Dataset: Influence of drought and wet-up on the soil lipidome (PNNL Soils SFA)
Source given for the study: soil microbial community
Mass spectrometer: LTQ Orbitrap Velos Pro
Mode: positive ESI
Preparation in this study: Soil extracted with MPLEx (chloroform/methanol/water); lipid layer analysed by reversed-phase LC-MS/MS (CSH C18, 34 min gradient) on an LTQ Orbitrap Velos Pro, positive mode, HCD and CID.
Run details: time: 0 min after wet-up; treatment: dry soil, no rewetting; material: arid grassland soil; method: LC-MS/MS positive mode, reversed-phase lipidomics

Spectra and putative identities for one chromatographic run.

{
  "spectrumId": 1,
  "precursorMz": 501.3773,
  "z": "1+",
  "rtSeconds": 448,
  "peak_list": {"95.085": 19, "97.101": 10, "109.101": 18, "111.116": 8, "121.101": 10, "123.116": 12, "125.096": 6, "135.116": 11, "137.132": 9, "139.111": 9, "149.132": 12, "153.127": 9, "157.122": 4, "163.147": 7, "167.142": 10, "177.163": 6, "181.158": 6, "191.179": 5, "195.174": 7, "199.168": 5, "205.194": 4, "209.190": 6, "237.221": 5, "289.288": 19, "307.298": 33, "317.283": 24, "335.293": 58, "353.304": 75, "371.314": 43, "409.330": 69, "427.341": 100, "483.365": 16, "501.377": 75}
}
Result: Level 4: C28H52O7 | [M+H]+.
Peaks:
  95.085 C7H11+
  97.101 C7H13+
  109.101 C8H13+
  111.116 C8H15+
  121.101 C9H13+
  123.116 C9H15+
  125.096 C8H13O+
  135.116 C10H15+
  137.132 C10H17+
  139.111 C9H15O+
  149.132 C11H17+
  153.127 C10H17O+
  157.122 C9H17O2+
  163.147 C12H19+
  167.142 C11H19O+
  177.163 C13H21+
  181.158 C12H21O+
  191.179 C14H23+
  195.174 C13H23O+
  199.168 C12H23O2+
  205.194 C15H25+
  209.190 C14H25O+
  237.221 C16H29O+
  289.288 C21H37+
  307.298 C21H39O+
  335.293 C22H39O2+
  353.304 C22H41O3+
  371.314 C22H43O4+
  409.330 C25H45O4+ loss of C3H8O3
  427.341 C25H47O5+ loss of C3H6O2
  483.365 C28H51O6+ loss of H2O
  501.377 C28H53O7+ (precursor)

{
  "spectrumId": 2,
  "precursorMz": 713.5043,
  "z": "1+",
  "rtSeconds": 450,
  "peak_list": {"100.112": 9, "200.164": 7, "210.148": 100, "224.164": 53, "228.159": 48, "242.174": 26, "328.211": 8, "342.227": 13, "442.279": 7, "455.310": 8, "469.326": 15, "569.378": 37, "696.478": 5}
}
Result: C37H69N4O9+; most likely C37H65N3O9 as [M+NH4]+. No structure assigned. Likely class: Peptidomimetics.
Candidates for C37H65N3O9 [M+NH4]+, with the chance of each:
  CCC(C)C1C(=O)OC(C(C)C)C(=O)N(C)C(C(C)CC)C(=O)OC(C(C)C)C(=O)N(C)C(C(C)CC)C(=O)OC(CC(C)C)C(=O)N1C (in silico): 0.06
  CCC(C)C1OC(=O)C(C(C)C)N(C)C(=O)C(C(C)CC)OC(=O)C(C(C)C)N(C)C(=O)C(C(C)CC)OC(=O)C(CC(C)C)N(C)C1=O: 0.05
  CCC(C)C1OC(=O)C(C(C)CC)N(C)C(=O)C(C(C)C)OC(=O)C(C(C)CC)N(C)C(=O)C(C(C)C)OC(=O)C(C(C)CC)N(C)C1=O (in silico): 0.03
  none of these: 0.86
Peaks:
  100.112 C6H14N+
  200.164 C11H22NO2+
  210.148 C12H20NO2+
  224.164 C13H22NO2+
  228.159 C12H22NO3+
  242.174 C13H24NO3+
  328.211 C17H30NO5+
  342.227 C18H32NO5+
  442.279 C23H40NO7+
  455.310 C24H43N2O6+
  469.326 C25H45N2O6+
  569.378 C30H53N2O8+
  696.478 C37H66N3O9+ loss of NH3

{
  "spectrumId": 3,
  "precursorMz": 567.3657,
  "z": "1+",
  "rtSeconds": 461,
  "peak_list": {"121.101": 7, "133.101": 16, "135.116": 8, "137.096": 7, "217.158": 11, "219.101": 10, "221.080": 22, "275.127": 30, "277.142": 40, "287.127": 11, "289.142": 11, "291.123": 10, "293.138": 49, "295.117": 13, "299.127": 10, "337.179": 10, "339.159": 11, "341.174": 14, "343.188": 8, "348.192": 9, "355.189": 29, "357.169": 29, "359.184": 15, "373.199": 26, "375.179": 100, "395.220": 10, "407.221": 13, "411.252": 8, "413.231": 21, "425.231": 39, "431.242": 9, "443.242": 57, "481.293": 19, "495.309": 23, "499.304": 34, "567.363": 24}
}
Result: Composition C35H51O6+; not identified further.
Peaks:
  121.101 C9H13+
  133.101 C10H13+
  135.116 C10H15+
  137.096 C9H13O+
  217.158 C15H21O+
  219.101 C13H15O3+
  221.080 C12H13O4+
  275.127 C16H19O4+
  277.142 C16H21O4+
  287.127 C17H19O4+
  289.142 C17H21O4+
  291.123 C16H19O5+
  293.138 C16H21O5+
  295.117 C15H19O6+
  299.127 C18H19O4+
  337.179 C22H25O3+
  339.159 C21H23O4+
  341.174 C21H25O4+
  343.188 C21H27O4+
  355.189 C22H27O4+
  357.169 C21H25O5+
  359.184 C21H27O5+
  373.199 C22H29O5+
  375.179 C21H27O6+
  395.220 C25H31O4+
  407.221 C26H31O4+
  411.252 C26H35O4+
  413.231 C25H33O5+
  425.231 C26H33O5+
  431.242 C25H35O6+
  443.242 C26H35O6+
  481.293 C30H41O5+ loss of C5H10O
  495.309 C31H43O5+ loss of C4H8O
  499.304 C30H43O6+ loss of C5H8
  567.363 C35H51O6+ (precursor)

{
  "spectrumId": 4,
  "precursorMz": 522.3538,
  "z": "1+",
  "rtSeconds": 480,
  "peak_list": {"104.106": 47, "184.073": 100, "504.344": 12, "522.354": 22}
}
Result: [M+H]+ of LPC 18:1, C26H52NO7P (rule-based lipid annotation).
Peaks:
  104.106 C5H14NO+
  184.073 C5H15NO4P+
  504.344 C26H51NO6P+ loss of H2O
  522.354 C26H53NO7P+ (precursor)

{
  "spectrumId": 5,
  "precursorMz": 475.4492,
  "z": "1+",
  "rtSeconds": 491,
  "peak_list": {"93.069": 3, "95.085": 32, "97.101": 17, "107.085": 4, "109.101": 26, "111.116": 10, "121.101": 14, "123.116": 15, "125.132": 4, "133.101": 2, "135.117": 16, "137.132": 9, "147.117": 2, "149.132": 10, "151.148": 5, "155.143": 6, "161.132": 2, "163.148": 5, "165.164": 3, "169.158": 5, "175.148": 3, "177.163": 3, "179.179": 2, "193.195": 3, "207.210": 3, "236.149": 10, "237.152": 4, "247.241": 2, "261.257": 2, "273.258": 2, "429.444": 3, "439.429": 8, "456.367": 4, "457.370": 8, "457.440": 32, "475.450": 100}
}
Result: Composition C32H59O2+; not identified further. Likely class: Fatty Acyls.
Peaks:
  93.069 C7H9+
  95.085 C7H11+
  97.101 C7H13+
  107.085 C8H11+
  109.101 C8H13+
  111.116 C8H15+
  121.101 C9H13+
  123.116 C9H15+
  125.132 C9H17+
  133.101 C10H13+
  135.117 C10H15+
  137.132 C10H17+
  147.117 C11H15+
  149.132 C11H17+
  151.148 C11H19+
  155.143 C10H19O+
  161.132 C12H17+
  163.148 C12H19+
  165.164 C12H21+
  169.158 C11H21O+
  175.148 C13H19+
  177.163 C13H21+
  179.179 C13H23+
  193.195 C14H25+
  207.210 C15H27+
  247.241 C18H31+
  261.257 C19H33+
  273.258 C20H33+
  429.444 C31H57+ loss of CH2O2
  439.429 C32H55+ loss of 2 H2O
  457.440 C32H57O+ loss of H2O
  475.450 C32H59O2+ (precursor)

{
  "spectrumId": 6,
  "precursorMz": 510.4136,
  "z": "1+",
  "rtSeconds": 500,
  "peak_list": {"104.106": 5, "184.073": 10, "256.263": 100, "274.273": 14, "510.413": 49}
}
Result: Ion C30H56NO5+; neutral C30H55NO5, RDBE 4; structure open.
Peaks:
  104.106 C5H14NO+
  256.263 C16H34NO+
  274.273 C16H36NO2+
  510.413 C30H56NO5+ (precursor)

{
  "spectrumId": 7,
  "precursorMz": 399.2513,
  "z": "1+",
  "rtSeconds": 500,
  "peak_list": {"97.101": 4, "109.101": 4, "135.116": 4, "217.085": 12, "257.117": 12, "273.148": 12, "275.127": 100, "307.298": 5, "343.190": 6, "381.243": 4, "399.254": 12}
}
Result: Composition C25H35O4+; not identified further.
Peaks:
  97.101 C7H13+
  109.101 C8H13+
  135.116 C10H15+
  217.085 C13H13O3+
  257.117 C16H17O3+
  273.148 C17H21O3+
  275.127 C16H19O4+
  343.190 C21H27O4+ loss of C4H8
  381.243 C25H33O3+ loss of H2O
  399.254 C25H35O4+ (precursor)

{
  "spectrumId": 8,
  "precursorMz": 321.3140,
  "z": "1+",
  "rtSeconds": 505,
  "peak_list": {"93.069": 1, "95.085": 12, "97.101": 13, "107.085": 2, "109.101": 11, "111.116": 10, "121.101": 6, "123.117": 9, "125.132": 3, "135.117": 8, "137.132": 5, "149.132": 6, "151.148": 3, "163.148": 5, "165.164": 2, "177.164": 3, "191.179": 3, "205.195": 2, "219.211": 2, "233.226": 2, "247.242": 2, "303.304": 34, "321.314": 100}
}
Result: Composition C22H41O+; not identified further. Likely class: Fatty Acyls.
Peaks:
  93.069 C7H9+
  95.085 C7H11+
  97.101 C7H13+
  107.085 C8H11+
  109.101 C8H13+
  111.116 C8H15+
  121.101 C9H13+
  123.117 C9H15+
  125.132 C9H17+
  135.117 C10H15+
  137.132 C10H17+
  149.132 C11H17+
  151.148 C11H19+
  163.148 C12H19+
  165.164 C12H21+
  177.164 C13H21+
  191.179 C14H23+
  205.195 C15H25+
  219.211 C16H27+
  233.226 C17H29+ loss of C5H12O
  247.242 C18H31+ loss of C4H10O
  303.304 C22H39+ loss of H2O
  321.314 C22H41O+ (precursor)

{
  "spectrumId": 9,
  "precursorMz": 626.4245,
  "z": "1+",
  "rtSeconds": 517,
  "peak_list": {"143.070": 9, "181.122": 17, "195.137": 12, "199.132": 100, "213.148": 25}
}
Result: C34H60NO9+; most likely C34H56O9 as [M+NH4]+. No structure assigned.
Candidates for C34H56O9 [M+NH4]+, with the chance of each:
  CCC1CC2CCC(O2)C(C)C(=O)OC(C(C)C)CC2CCC(O2)C(C)C(=O)OC(CC)CC2CCC(O2)C(C)C(=O)O1 (in silico): 0.07
  CCC1CC2CCC(O2)C(CC)C(=O)OC(CC)CC2CCC(O2)C(C)C(=O)OC(CC)CC2CCC(O2)C(C)C(=O)O1 (in silico): 0.03
  none of these: 0.90
Peaks:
  143.070 C7H11O3+
  181.122 C11H17O2+
  195.137 C12H19O2+
  199.132 C11H19O3+
  213.148 C12H21O3+

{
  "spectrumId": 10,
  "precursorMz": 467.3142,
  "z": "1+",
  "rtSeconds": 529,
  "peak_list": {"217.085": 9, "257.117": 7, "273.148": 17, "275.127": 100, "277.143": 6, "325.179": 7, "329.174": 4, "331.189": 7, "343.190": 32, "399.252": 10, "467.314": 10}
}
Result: C30H43O4+; most likely C30H42O4 as [M+H]+. No structure assigned.
Candidates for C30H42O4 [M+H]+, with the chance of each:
  CC(C)=CCC1CC2(CC=C(C)C)C(=O)C(C(=O)C(C)C)(C(=O)C3=C2OC(C)(C)C=C3)C1(C)C (in silico): 0.12
  CC(C)=CCC1CC2(C)C(=O)C(C(=O)C(C)C)(C(=O)C3=C2OC(C)(C)C=C3)C1(C)CC=C(C)C: 0.04
  none of these: 0.84
Peaks:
  217.085 C13H13O3+
  257.117 C16H17O3+
  273.148 C17H21O3+
  275.127 C16H19O4+
  277.143 C16H21O4+
  325.179 C21H25O3+
  329.174 C20H25O4+
  331.189 C20H27O4+
  343.190 C21H27O4+
  399.252 C25H35O4+ loss of C5H8
  467.314 C30H43O4+ (precursor)

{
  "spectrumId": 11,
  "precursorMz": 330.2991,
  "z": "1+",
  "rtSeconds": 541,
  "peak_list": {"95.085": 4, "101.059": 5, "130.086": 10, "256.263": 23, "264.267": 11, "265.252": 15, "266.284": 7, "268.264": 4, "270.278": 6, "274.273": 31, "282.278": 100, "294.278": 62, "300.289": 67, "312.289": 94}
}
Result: C19H40NO3+; most likely C19H39NO3 as [M+H]+. No structure assigned.
Peaks:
  95.085 C7H11+
  101.059 C5H9O2+
  130.086 C6H12NO2+
  256.263 C16H34NO+ loss of C3H6O2
  264.267 C18H34N+ loss of CH6O3
  265.252 C18H33O+ loss of CH7NO2
  266.284 C18H36N+ loss of CH2O2 + H2O
  268.264 C17H34NO+ loss of C2H6O2
  270.278 C17H36NO+ loss of C2H4O2
  274.273 C16H36NO2+ loss of C3H4O
  282.278 C18H36NO+ loss of CH4O2
  294.278 C19H36NO+ loss of 2 H2O
  300.289 C18H38NO2+ loss of CH2O
  312.289 C19H38NO2+ loss of H2O

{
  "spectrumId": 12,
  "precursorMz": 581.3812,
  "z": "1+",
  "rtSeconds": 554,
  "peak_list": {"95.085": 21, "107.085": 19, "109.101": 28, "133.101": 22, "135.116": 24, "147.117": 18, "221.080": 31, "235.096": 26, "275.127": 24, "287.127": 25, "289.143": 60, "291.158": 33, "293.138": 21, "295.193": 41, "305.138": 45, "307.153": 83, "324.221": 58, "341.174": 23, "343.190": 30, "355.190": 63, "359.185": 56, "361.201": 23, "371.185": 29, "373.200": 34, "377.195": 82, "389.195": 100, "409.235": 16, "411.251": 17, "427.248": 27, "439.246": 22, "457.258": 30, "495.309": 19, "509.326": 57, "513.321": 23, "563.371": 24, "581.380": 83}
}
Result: Ion formula probably C36H53O6+.
Peaks:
  95.085 C7H11+
  107.085 C8H11+
  109.101 C8H13+
  133.101 C10H13+
  135.116 C10H15+
  147.117 C11H15+
  221.080 C12H13O4+
  235.096 C13H15O4+
  275.127 C16H19O4+
  287.127 C17H19O4+
  289.143 C17H21O4+
  291.158 C17H23O4+
  293.138 C16H21O5+
  305.138 C17H21O5+
  307.153 C17H23O5+
  341.174 C21H25O4+
  343.190 C21H27O4+
  355.190 C22H27O4+
  359.185 C21H27O5+
  361.201 C21H29O5+
  371.185 C22H27O5+
  373.200 C22H29O5+
  377.195 C21H29O6+
  389.195 C22H29O6+
  409.235 C26H33O4+
  411.251 C26H35O4+
  427.248 C26H35O5+
  439.246 C27H35O5+
  457.258 C27H37O6+
  495.309 C31H43O5+ loss of C5H10O
  509.326 C32H45O5+ loss of C4H8O
  513.321 C31H45O6+ loss of C5H8
  563.371 C36H51O5+ loss of H2O
  581.380 C36H53O6+ (precursor)

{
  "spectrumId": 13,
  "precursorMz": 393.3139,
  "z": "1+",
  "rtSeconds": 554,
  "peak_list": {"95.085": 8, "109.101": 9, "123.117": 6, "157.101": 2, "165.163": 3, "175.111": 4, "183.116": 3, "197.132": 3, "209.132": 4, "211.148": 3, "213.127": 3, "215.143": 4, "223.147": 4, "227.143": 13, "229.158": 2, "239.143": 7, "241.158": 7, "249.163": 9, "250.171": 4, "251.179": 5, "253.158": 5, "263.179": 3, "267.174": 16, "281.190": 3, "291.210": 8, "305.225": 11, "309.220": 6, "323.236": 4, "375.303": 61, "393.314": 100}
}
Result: Composition C28H41O+; not identified further.
Peaks:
  95.085 C7H11+
  109.101 C8H13+
  123.117 C9H15+
  157.101 C12H13+
  165.163 C12H21+
  175.111 C12H15O+
  183.116 C14H15+
  197.132 C15H17+
  209.132 C16H17+
  211.148 C16H19+
  213.127 C15H17O+
  215.143 C15H19O+
  223.147 C17H19+
  227.143 C16H19O+
  229.158 C16H21O+
  239.143 C17H19O+
  241.158 C17H21O+
  249.163 C19H21+
  251.179 C19H23+
  253.158 C18H21O+
  263.179 C20H23+
  267.174 C19H23O+
  281.190 C20H25O+
  291.210 C22H27+
  305.225 C23H29+ loss of C5H12O
  309.220 C22H29O+ loss of C6H12
  323.236 C23H31O+ loss of C5H10
  375.303 C28H39+ loss of H2O
  393.314 C28H41O+ (precursor)

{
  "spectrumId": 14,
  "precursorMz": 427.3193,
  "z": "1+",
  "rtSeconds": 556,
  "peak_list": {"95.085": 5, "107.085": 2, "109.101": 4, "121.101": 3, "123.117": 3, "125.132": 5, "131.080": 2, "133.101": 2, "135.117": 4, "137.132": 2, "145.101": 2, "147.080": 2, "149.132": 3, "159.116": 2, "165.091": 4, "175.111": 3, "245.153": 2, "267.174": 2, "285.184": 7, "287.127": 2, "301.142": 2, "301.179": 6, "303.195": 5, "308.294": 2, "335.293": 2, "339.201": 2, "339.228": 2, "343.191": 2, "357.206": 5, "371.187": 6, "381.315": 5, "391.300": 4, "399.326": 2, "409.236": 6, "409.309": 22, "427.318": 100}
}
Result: Composition C28H43O3+; not identified further.
Peaks:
  95.085 C7H11+
  107.085 C8H11+
  109.101 C8H13+
  121.101 C9H13+
  123.117 C9H15+
  125.132 C9H17+
  133.101 C10H13+
  135.117 C10H15+
  137.132 C10H17+
  145.101 C11H13+
  147.080 C10H11O+
  149.132 C11H17+
  159.116 C12H15+
  165.091 C10H13O2+
  175.111 C12H15O+
  245.153 C16H21O2+
  267.174 C19H23O+
  285.184 C19H25O2+
  301.179 C19H25O3+
  303.195 C19H27O3+
  335.293 C22H39O2+ loss of C6H4O
  381.315 C27H41O+ loss of CH2O2
  391.300 C28H39O+ loss of 2 H2O
  399.326 C27H43O2+ loss of CO
  409.309 C28H41O2+ loss of H2O
  427.318 C28H43O3+ (precursor)

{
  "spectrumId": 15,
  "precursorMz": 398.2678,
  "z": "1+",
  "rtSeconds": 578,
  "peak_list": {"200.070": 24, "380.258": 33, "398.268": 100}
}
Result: C25H36NO3+; most likely C25H35NO3 as [M+H]+. No structure assigned.
Peaks:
  200.070 C12H10NO2+
  380.258 C25H34NO2+ loss of H2O
  398.268 C25H36NO3+ (precursor)

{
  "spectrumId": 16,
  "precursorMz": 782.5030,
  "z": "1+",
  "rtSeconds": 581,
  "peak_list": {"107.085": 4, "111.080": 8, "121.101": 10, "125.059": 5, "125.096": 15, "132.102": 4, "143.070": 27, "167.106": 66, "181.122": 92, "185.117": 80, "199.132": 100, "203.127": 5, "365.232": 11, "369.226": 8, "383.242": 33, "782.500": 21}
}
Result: C42H68O12, seen as [M+NH4]+. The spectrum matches Dinactin, CCC1CC2CCC(O2)C(C)C(=O)OC(C)CC2CCC(O2)C(C)C(=O)OC(CC)CC2CCC(O2)C(C)C(=O)OC(C)CC2CCC(O2)C(C)C(=O)O1 (MSI level 2). Compound class: Phenylpropanoids and polyketides / Macrolides and analogues.
Peaks:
  111.080 C7H11O+
  121.101 C9H13+
  125.096 C8H13O+
  143.070 C7H11O3+
  167.106 C10H15O2+
  181.122 C11H17O2+
  185.117 C10H17O3+
  199.132 C11H19O3+
  203.127 C10H19O4+
  365.232 C21H33O5+
  369.226 C20H33O6+
  383.242 C21H35O6+
  782.500 C42H72NO12+ (precursor)

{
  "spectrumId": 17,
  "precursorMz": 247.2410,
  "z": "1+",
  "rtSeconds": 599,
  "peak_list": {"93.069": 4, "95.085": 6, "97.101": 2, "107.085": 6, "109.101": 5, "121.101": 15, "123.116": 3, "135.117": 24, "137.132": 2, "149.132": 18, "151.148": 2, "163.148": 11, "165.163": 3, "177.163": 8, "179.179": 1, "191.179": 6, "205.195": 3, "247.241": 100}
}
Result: Composition C18H31+; not identified further.
Peaks:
  93.069 C7H9+
  95.085 C7H11+
  97.101 C7H13+
  107.085 C8H11+
  109.101 C8H13+
  121.101 C9H13+
  123.116 C9H15+
  135.117 C10H15+
  137.132 C10H17+
  149.132 C11H17+ loss of C7H14
  151.148 C11H19+ loss of C7H12
  163.148 C12H19+ loss of C6H12
  165.163 C12H21+ loss of C6H10
  177.163 C13H21+ loss of C5H10
  179.179 C13H23+ loss of C5H8
  191.179 C14H23+ loss of C4H8
  205.195 C15H25+ loss of C3H6
  247.241 C18H31+ (precursor)

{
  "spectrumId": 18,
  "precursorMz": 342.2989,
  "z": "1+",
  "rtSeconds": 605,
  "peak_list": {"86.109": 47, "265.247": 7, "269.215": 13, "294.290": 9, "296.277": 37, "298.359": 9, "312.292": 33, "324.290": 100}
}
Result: Composition C20H40NO3+; not identified further.
Peaks:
  324.290 C20H38NO2+ loss of H2O
